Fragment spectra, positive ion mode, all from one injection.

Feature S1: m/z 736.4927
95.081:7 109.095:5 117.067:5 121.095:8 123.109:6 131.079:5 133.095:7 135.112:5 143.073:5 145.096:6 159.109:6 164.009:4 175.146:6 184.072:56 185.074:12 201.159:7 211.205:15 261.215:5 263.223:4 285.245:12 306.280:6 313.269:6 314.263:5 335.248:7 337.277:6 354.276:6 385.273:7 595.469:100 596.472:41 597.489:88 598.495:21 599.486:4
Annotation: Ion formula C41H71NO8P+; adduct and structure open. Class: Glycerophospholipids. Retention time: 8.5 min.
Peak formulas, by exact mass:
  595.469: C39H63O4+
  314.263: C18H36NO3+
  313.269: C19H37O3+
  211.205: C14H27O+
  175.146: C13H19+
  164.009: C4H7NO4P+
  117.067: C9H9+

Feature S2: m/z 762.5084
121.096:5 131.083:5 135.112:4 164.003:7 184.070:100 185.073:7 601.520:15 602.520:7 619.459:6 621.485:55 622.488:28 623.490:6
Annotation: Ion formula C43H73NO8P+; adduct and structure open. Class: Glycerophospholipids. Retention time: 8.5 min.
Peak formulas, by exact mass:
  622.488: C37H69NO4P+
  621.485: C41H65O4+
  184.070: C5H15NO4P+
  131.083: C10H11+

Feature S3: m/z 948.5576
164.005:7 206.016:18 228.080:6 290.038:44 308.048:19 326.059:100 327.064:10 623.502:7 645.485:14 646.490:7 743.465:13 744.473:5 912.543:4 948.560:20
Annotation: C49H84NNaO13P+; most likely C49H84NO13P as [M+Na]+. No structure assigned. Retention time: 8.6 min.
Peak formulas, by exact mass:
  206.016: C4H10NNaO5P+
  164.005: C2H8NNaO4P+
Possible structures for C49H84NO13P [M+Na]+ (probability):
  CCC=CCC=CCC=CCC=CCC=CCC=CCCC(=O)OC(COC(=O)CCCCCCCCCCCCCCC)COP(=O)(O)OCCNCC1(O)OCC(O)C(O)C1O (0.46)
  CCCCCC=CCC=CCC=CCC=CCCCC(=O)OC(COC(=O)CCCCCCCC=CCC=CCCCCC)COP(=O)(O)OCCNCC1(O)OCC(O)C(O)C1O (0.07)
  other (0.47)

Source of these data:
Source given for the study: animalia
Mass spectrometer: maXis
Preparation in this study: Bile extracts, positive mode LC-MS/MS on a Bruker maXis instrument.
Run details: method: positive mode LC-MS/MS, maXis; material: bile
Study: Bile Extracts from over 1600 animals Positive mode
